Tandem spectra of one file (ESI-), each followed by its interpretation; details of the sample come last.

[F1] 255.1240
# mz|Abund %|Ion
59.0139|39|C2H3O2- (C11H16O3 lost)
83.0140|49|C4H3O2- (C9H16O3 lost)
83.0503|7|C5H7O- (C8H12O4 lost)
85.0296|5|C4H5O2- (C9H14O3 lost)
125.0976|6|C8H13O- (C5H6O4 lost)
144.0444|5|
171.1029|41|C9H15O3- (C4H4O2 lost)
183.1403|5|C11H19O2- (C2O3 lost)
193.1234|54|C12H17O2- (CH2O3 lost)
194.9302|5|
211.0407|10|
211.1341|100|C12H19O3- (CO2 lost)
222.1861|4|
227.0353|5|
255.1249|38|C13H19O5- precursor
Interpretation: The ion is C13H19O5-. CE 27.5.

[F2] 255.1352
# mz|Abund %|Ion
112.0770|10|C6H10NO- (C6H9NO3 lost)
114.0562|100|C5H8NO2- (C7H11NO2 lost)
140.0719|27|C7H10NO2- (C5H9NO2 lost)
169.0145|5|
211.1453|17|C11H19N2O2- (CO2 lost)
255.1353|23|C12H19N2O4- precursor
Interpretation: The ion is C12H19N2O4-. CE 27.5.

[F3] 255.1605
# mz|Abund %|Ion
58.0059|9|
59.0138|6|C2H3O2- (C12H20O2 lost)
69.0345|4|C4H5O- (C10H18O3 lost)
73.0295|23|C3H5O2- (C11H18O2 lost)
97.0659|6|C6H9O- (C8H14O3 lost)
109.0659|7|C7H9O- (C7H14O3 lost)
111.0817|8|C7H11O- (C7H12O3 lost)
123.0818|14|C8H11O- (C6H12O3 lost)
127.0767|52|C7H11O2- (C7H12O2 lost)
139.0766|3|C8H11O2- (C6H12O2 lost)
141.0922|13|C8H13O2- (C6H10O2 lost)
157.0871|2|C8H13O3- (C6H10O lost)
185.0819|4|C9H13O4- (C5H10 lost)
193.1594|3|C13H21O- (CH2O3 lost)
237.1499|17|C14H21O3- (H2O lost)
255.1603|100|C14H23O4- precursor
Interpretation: The ion is C14H23O4-. CE 27.5.

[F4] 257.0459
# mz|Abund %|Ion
65.0031|3|C4HO- (C10H8O4 lost)
68.9982|2|C3HO2- (C11H8O3 lost)
92.9983|10|
95.0139|10|C5H3O2- (C9H6O3 lost)
98.0011|13|C4H2O3-•
107.0140|6|
107.0505|9|
120.9933|13|
123.0092|5|
141.0721|3|C11H9- (C3O5 lost)
149.9958|3|
151.0043|11|
175.0405|3|C10H7O3- (C4H2O2 lost)
185.0614|4|C12H9O2- (C2O3 lost)
221.8422|6|
229.0503|8|C13H9O4- (CO lost)
257.0457|100|C14H9O5- precursor
Interpretation: Likely formula C14H10O5 ([M-H]-, ion C14H9O5-). Likely class: Benzene and substituted derivatives. CE 27.5.
Possible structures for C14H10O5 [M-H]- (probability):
  1,4,6-trihydroxy-5-methylxanthen-9-one, Cc1c(O)ccc2c(=O)c3c(O)ccc(O)c3oc12: 4%
  O=C1C=CC(=O)C(C(=O)OCc2ccccc2)C1=O (in silico): 4%
  1,4,6-trihydroxy-7-methylxanthen-9-one, Cc1cc2c(=O)c3c(O)ccc(O)c3oc2cc1O: 4%
  1,5,8-Trihydroxy-3-methylxanthone, Cc1cc(O)c2c(=O)c3c(O)ccc(O)c3oc2c1: 4%
  other: 84%

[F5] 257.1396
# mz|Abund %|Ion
59.0139|56|C2H3O2- (C11H18O3 lost)
72.9932|5|C2HO3- (C11H20O2 lost)
197.1184|17|C11H17O3- (C2H4O2 lost)
215.1289|100|C11H19O4- (C2H2O lost)
257.1395|9|C13H21O5- precursor
Interpretation: The ion is C13H21O5-. CE 27.5.

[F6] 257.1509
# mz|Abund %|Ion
58.0298|62|C2H4NO- (C10H17NO3 lost)
74.0247|3|C2H4NO2- (C10H17NO2 lost)
84.0455|13|C4H6NO- (C8H15NO3 lost)
128.0356|10|C5H6NO3- (C7H15NO lost)
128.1083|4|C7H14NO- (C5H7NO3 lost)
141.1035|3|C7H13N2O- (C5H8O3 lost)
154.1240|7|C9H16NO- (C3H5NO3 lost)
171.1505|28|C9H19N2O- (C3H2O3 lost)
197.1297|82|C10H17N2O2- (C2H4O2 lost)
201.0199|5|
213.1620|17|C11H21N2O2- (CO2 lost)
215.1402|50|C10H19N2O3- (C2H2O lost)
229.0152|7|
257.1510|100|C12H21N2O4- precursor
Interpretation: The ion is C12H21N2O4-. CE 27.5.

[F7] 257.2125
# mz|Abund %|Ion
57.0346|2|C3H5O-
197.1911|7|C13H25O- (C2H4O2 lost)
219.8455|1|
220.8458|1|
221.8425|3|
239.2019|1|C15H27O2- (H2O lost)
257.2124|100|C15H29O3- precursor
Interpretation: The ion is C15H29O3-. CE 27.5.

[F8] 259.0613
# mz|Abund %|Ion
95.0140|42|C5H3O2- (C9H8O3 lost)
107.0140|39|
123.0090|13|
151.0038|100|
169.0144|17|C7H5O5- (C7H6 lost)
Interpretation: The ion is C14H11O5-. CE 27.5.

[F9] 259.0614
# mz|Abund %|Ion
65.0033|2|C4HO- (C10H10O4 lost)
67.0188|2|C4H3O- (C10H8O4 lost)
71.0139|2|C3H3O2- (C11H8O3 lost)
72.9933|3|C2HO3- (C12H10O2 lost)
83.0139|3|C4H3O2- (C10H8O3 lost)
110.0011|3|
111.0090|19|C5H3O3- (C9H8O2 lost)
124.0166|7|C6H4O3-•
127.0039|9|C5H3O4- (C9H8O lost)
136.9882|13|
139.0039|19|
140.0117|33|C6H4O4-•
154.9992|3|
168.0066|44|C7H4O5-•
259.0613|100|C14H11O5- precursor
Interpretation: The ion is C14H11O5-. CE 27.5.

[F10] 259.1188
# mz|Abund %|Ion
59.0138|16|C2H3O2-
137.0974|8|C9H13O- (C3H6O5 lost)
155.1079|100|C9H15O2- (C3H4O4 lost)
171.1029|21|C9H15O3- (C3H4O3 lost)
199.0977|35|C10H15O4- (C2H4O2 lost)
217.1082|91|C10H17O5- (C2H2O lost)
259.1185|15|C12H19O6- precursor
Interpretation: The ion is C12H19O6-. CE 27.5.

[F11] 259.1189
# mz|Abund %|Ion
59.0139|88|C2H3O2-
72.9932|17|C2HO3- (C10H18O3 lost)
78.9592|7|
81.0348|6|C5H5O- (C7H14O5 lost)
96.9697|6|
97.0299|7|C5H5O2- (C7H14O4 lost)
97.0660|12|C6H9O- (C6H10O5 lost)
99.0451|15|C5H7O2- (C7H12O4 lost)
99.0818|10|C6H11O- (C6H8O5 lost)
125.0975|10|C8H13O- (C4H6O5 lost)
130.0876|6|
135.0452|6|C8H7O2- (C4H12O4 lost)
137.0972|31|C9H13O- (C3H6O5 lost)
155.1080|34|C9H15O2- (C3H4O4 lost)
180.0660|6|
199.0978|78|C10H15O4- (C2H4O2 lost)
217.1082|100|C10H17O5- (C2H2O lost)
259.1188|12|C12H19O6- precursor
Interpretation: The ion is C12H19O6-. CE 27.5.

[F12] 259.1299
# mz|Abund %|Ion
59.0138|8|
78.9591|9|
82.0300|5|C4H4NO- (C7H15NO4 lost)
96.9697|9|
128.0354|14|C5H6NO3- (C6H13NO2 lost)
130.0875|100|C6H12NO2- (C5H7NO3 lost)
171.1505|8|C9H19N2O- (C2O4 lost)
197.1296|19|C10H17N2O2- (CH2O3 lost)
241.1194|40|C11H17N2O4- (H2O lost)
259.1306|22|C11H19N2O5- precursor
Interpretation: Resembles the [M-H]- spectrum of 2-(3-carboxypropanoylamino)-3-methylpentanoic acid (CCC(C)C(NC(=O)CCC(=O)O)C(=O)O, m/z 230.1034); the precursor differs by +CH3N. (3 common, 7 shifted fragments) That gives C11H20N2O5 ([M-H]-). Treat the relationship as a lead only. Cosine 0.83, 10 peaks. CE 27.5.

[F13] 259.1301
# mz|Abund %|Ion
128.0355|100|C5H6NO3- (C6H13NO2 lost)
130.0875|78|C6H12NO2- (C5H7NO3 lost)
197.1298|9|C10H17N2O2- (CH2O3 lost)
223.1091|9|C11H15N2O3- (2 H2O lost)
241.1198|19|C11H17N2O4- (H2O lost)
259.1318|8|C11H19N2O5- precursor
Interpretation: The ion is C11H19N2O5-. Likely class: Carboxylic acids and derivatives. CE 27.5.

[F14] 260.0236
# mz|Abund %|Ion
64.9703|10|HO2S- (C9H9NO4 lost)
72.0092|8|C2H2NO2- (C7H8O4S lost)
79.9574|36|
80.9652|17|HO3S- (C9H9NO3 lost)
93.0348|9|C6H5O- (C3H5NO5S lost)
95.9762|78|
119.0503|19|C8H7O- (CH3NO5S lost)
134.0614|28|C8H8NO- (CH2O5S lost)
163.0402|31|C9H7O3- (H3NO3S lost)
180.0667|100|C9H10NO3- (SO3 lost)
181.0699|4|
242.0129|4|C9H8NO5S- (H2O lost)
260.0235|97|C9H10NO6S- precursor
Interpretation: The ion is C9H10NO6S-. CE 27.5.

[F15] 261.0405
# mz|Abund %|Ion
68.9982|22|C3HO2- (C10H8O4 lost)
93.0348|7|C6H5O- (C7H4O5 lost)
96.9933|4|C4HO3- (C9H8O3 lost)
117.0347|8|C8H5O- (C5H4O5 lost)
119.0504|52|
143.0504|15|C10H7O- (C3H2O5 lost)
145.0297|31|C9H5O2- (C4H4O4 lost)
145.0660|5|C10H9O- (C3O5 lost)
147.0454|40|C9H7O2- (C4H2O4 lost)
159.0457|7|C10H7O2- (C3H2O4 lost)
161.0610|55|C10H9O2- (C3O4 lost)
171.0456|7|C11H7O2- (C2H2O4 lost)
174.0322|14|C10H6O3-•
189.0559|39|C11H9O3- (C2O3 lost)
217.0508|100|C12H9O4- (CO2 lost)
218.0550|4|
261.0406|65|C13H9O6- precursor
Interpretation: Likely formula C13H10O6 ([M-H]-, ion C13H9O6-). CE 27.5.

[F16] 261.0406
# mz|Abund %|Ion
68.9983|22|C3HO2- (C10H8O4 lost)
93.0347|9|C6H5O- (C7H4O5 lost)
117.0348|10|C8H5O- (C5H4O5 lost)
119.0504|49|
143.0504|17|C10H7O- (C3H2O5 lost)
145.0297|34|C9H5O2- (C4H4O4 lost)
145.0663|7|C10H9O- (C3O5 lost)
147.0454|43|C9H7O2- (C4H2O4 lost)
159.0451|7|C10H7O2- (C3H2O4 lost)
161.0610|47|C10H9O2- (C3O4 lost)
174.0325|14|C10H6O3-•
189.0560|39|C11H9O3- (C2O3 lost)
190.0272|12|C10H6O4-•
217.0147|11|
217.0506|100|C12H9O4- (CO2 lost)
218.0222|10|C11H6O5-•
246.0171|46|
261.0406|79|C13H9O6- precursor
Interpretation: Likely formula C13H10O6 ([M-H]-, ion C13H9O6-). CE 27.5.

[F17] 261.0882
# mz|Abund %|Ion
59.0139|6|C2H3O2-
70.0298|9|C3H4NO- (C10H9NO3 lost)
72.0456|4|C3H6NO- (C10H7NO3 lost)
74.0248|100|C2H4NO2- (C11H9NO2 lost)
98.0249|25|C4H4NO2- (C9H9NO2 lost)
116.0355|55|C4H6NO3- (C9H7NO lost)
128.0356|6|C5H6NO3- (C8H7NO lost)
132.0457|32|C8H6NO- (C5H7NO3 lost)
144.0456|6|C9H6NO- (C4H7NO3 lost)
201.0669|12|C11H9N2O2- (C2H4O2 lost)
261.0887|23|C13H13N2O4- precursor
Interpretation: The ion is C13H13N2O4-. CE 27.5.

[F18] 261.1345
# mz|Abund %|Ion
59.0139|34|C2H3O2-
87.0452|11|C4H7O2- (C8H14O4 lost)
125.0972|4|C8H13O- (C4H8O5 lost)
173.1185|12|C9H17O3- (C3H4O3 lost)
201.1134|18|C10H17O4- (C2H4O2 lost)
219.1239|100|C10H19O5- (C2H2O lost)
261.1343|8|C12H21O6- precursor
Interpretation: The ion is C12H21O6-. CE 27.5.

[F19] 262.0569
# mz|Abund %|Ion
57.0344|4|C3H5O-
69.0345|7|C4H5O- (C5H7NO7 lost)
70.0297|9|C3H4NO- (C6H8O7 lost)
71.0138|5|C3H3O2- (C6H9NO6 lost)
85.0296|63|C4H5O2- (C5H7NO6 lost)
87.0450|7|C4H7O2- (C5H5NO6 lost)
96.0456|100|C5H6NO- (C4H6O7 lost)
97.0297|9|C5H5O2- (C4H7NO6 lost)
99.0088|6|C4H3O3- (C5H9NO5 lost)
128.0356|7|C5H6NO3- (C4H6O5 lost)
129.0193|15|C5H5O4- (C4H7NO4 lost)
140.0349|4|C6H6NO3- (C3H6O5 lost)
141.0194|5|C6H5O4- (C3H7NO4 lost)
142.0147|40|C5H4NO4- (C4H8O4 lost)
158.0459|17|C6H8NO4- (C3H4O4 lost)
172.0250|4|C6H6NO5- (C3H6O3 lost)
202.0359|7|C7H8NO6- (C2H4O2 lost)
262.0562|7|C9H12NO8- precursor
Interpretation: Likely formula C9H13NO8 ([M-H]-, ion C9H12NO8-). CE 27.5.
Possible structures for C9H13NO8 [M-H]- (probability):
  Ascorbalamic acid, O=C(O)C1CC(O)(C2(O)OCC(O)C2O)C(=O)N1: 27%
  O=C1NC(=O)C(C2OC(CO)C(O)C(O)C2O)O1: 5%
  other: 68%

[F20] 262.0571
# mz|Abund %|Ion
57.0345|4|C3H5O-
69.0347|7|C4H5O- (C5H7NO7 lost)
70.0299|12|C3H4NO- (C6H8O7 lost)
72.9931|9|C2HO3- (C7H11NO5 lost)
85.0296|64|C4H5O2- (C5H7NO6 lost)
87.0451|9|C4H7O2- (C5H5NO6 lost)
96.0456|100|C5H6NO- (C4H6O7 lost)
97.0296|10|C5H5O2- (C4H7NO6 lost)
99.0089|7|C4H3O3- (C5H9NO5 lost)
115.0402|5|C5H7O3- (C4H5NO5 lost)
128.0355|6|C5H6NO3- (C4H6O5 lost)
129.0197|17|C5H5O4- (C4H7NO4 lost)
141.0197|6|C6H5O4- (C3H7NO4 lost)
142.0148|41|C5H4NO4- (C4H8O4 lost)
158.0461|19|C6H8NO4- (C3H4O4 lost)
172.0250|5|C6H6NO5- (C3H6O3 lost)
202.0367|7|C7H8NO6- (C2H4O2 lost)
262.0572|8|C9H12NO8- precursor
Interpretation: Likely formula C9H13NO8 ([M-H]-, ion C9H12NO8-). CE 27.5.
Possible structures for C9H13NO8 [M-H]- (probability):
  Ascorbalamic acid, O=C(O)C1CC(O)(C2(O)OCC(O)C2O)C(=O)N1: 27%
  O=C1NC(=O)C(C2OC(CO)C(O)C(O)C2O)O1: 5%
  other: 68%

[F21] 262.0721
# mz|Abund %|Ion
71.0138|13|C3H3O2- (C10H9NO3 lost)
115.0039|22|C4H3O4- (C9H9NO lost)
131.0505|5|C9H7O- (C4H5NO4 lost)
146.0613|100|C9H8NO- (C4H4O4 lost)
147.0453|22|C9H7O2- (C4H5NO3 lost)
156.0820|7|C11H10N- (C2H2O5 lost)
174.0929|6|C11H12NO- (C2O4 lost)
191.0351|14|C10H7O4- (C3H5NO lost)
200.0719|10|C12H10NO2- (CH2O3 lost)
218.0823|49|C12H12NO3- (CO2 lost)
262.0722|51|C13H12NO5- precursor
Interpretation: The ion is C13H12NO5-. Likely class: Carboxylic acids and derivatives. CE 27.5.

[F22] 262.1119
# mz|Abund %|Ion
133.0695|100|C6H13OS- (C5H7NO3 lost)
262.1120|7|C11H20NO4S- precursor
Interpretation: Likely formula C11H21NO4S ([M-H]-, ion C11H20NO4S-). CE 27.5.

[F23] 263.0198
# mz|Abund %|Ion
107.0505|16|
119.0504|9|
133.0695|10|
135.0455|17|
145.0297|10|C9H5O2- (C3H2O5 lost)
147.0455|5|C9H7O2- (C3O5 lost)
153.0560|14|
163.0403|11|C9H7O3- (C3O4 lost)
173.0245|8|
190.0275|13|C10H6O4-•
191.0352|100|C10H7O4- (C2O3 lost)
219.0301|27|C11H7O5- (CO2 lost)
263.0199|100|C12H7O7- precursor
Interpretation: Likely formula C12H8O7 ([M-H]-, ion C12H7O7-). CE 27.5.
Possible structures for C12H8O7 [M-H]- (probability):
  Purpurogallin-4-carboxylic acid, O=C(O)c1cc(O)c(=O)c2c(O)c(O)c(O)cc2c1: 34%
  O=C(O)c1ccc(=O)c2c(O)c(O)c(O)c(O)c2c1: 3%
  other: 63%

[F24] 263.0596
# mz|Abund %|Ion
79.9575|4|
95.9524|100|
96.9602|55|HO4S- (C10H14O2 lost)
107.0504|13|C7H7O- (C3H8O5S lost)
119.0503|8|C8H7O- (C2H8O5S lost)
135.0454|14|C8H7O2- (C2H8O4S lost)
145.0297|9|C9H5O2- (CH10O4S lost)
153.0558|10|C8H9O3- (C2H6O3S lost)
163.0402|8|C9H7O3- (CH8O3S lost)
164.0156|6|
173.0245|5|
183.1027|5|C10H15O3- (SO3 lost)
190.0273|9|
191.0352|82|C10H7O4- (H8O2S lost)
219.0302|22|
219.0684|5|
263.0595|86|C10H15O6S- precursor
Interpretation: The ion is best explained as C10H15O6S-. CE 27.5.

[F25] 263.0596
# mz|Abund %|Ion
95.9524|100|
96.9602|55|HO4S- (C10H14O2 lost)
164.0150|7|
183.1027|4|C10H15O3- (SO3 lost)
219.0696|7|C9H15O4S- (CO2 lost)
263.0596|94|C10H15O6S- precursor
Interpretation: The ion is C10H15O6S-. CE 27.5.

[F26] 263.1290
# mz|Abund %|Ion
73.0296|74|C3H5O2- (C12H14O2 lost)
97.0297|5|C5H5O2- (C10H14O2 lost)
123.0453|6|C7H7O2- (C8H12O2 lost)
139.0764|3|C8H11O2- (C7H8O2 lost)
189.0923|72|C12H13O2- (C3H6O2 lost)
201.1292|9|C14H17O- (CH2O3 lost)
219.1392|52|C14H19O2- (CO2 lost)
220.1427|3|
245.1175|8|
263.1291|100|C15H19O4- precursor
Interpretation: The ion is C15H19O4-. CE 27.5.

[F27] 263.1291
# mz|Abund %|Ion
59.0138|17|C2H3O2-
84.0218|42|
99.0454|14|C5H7O2- (C10H12O2 lost)
109.0660|8|C7H9O- (C8H10O3 lost)
114.9651|7|
121.0660|24|C8H9O- (C7H10O3 lost)
123.0454|26|C7H7O2- (C8H12O2 lost)
139.0765|100|C8H11O2- (C7H8O2 lost)
175.1493|11|C13H19- (C2O4 lost)
178.0503|8|
219.1395|33|C14H19O2- (CO2 lost)
235.9609|7|
263.1288|33|C15H19O4- precursor
Interpretation: The ion is C15H19O4-. CE 27.5.

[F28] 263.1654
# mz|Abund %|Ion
107.0504|14|C7H7O- (C9H16O2 lost)
109.0660|100|C7H9O- (C9H14O2 lost)
153.0923|6|C9H13O2- (C7H10O lost)
263.1653|48|C16H23O3- precursor
Interpretation: Likely formula C16H24O3 ([M-H]-, ion C16H23O3-). CE 27.5.

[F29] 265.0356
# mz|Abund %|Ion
150.0327|4|
162.0325|8|
177.0194|15|C9H5O4- (C3H4O3 lost)
178.0273|12|C9H6O4-•
206.0222|100|C10H6O5-•
210.0166|5|
221.0457|38|C11H9O5- (CO2 lost)
265.0340|9|C12H9O7- precursor
Interpretation: Likely formula C12H10O7 ([M-H]-, ion C12H9O7-). CE 27.5.

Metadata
Source given for the study: Persicaria chinensis
Instrument: Q Exactive
Data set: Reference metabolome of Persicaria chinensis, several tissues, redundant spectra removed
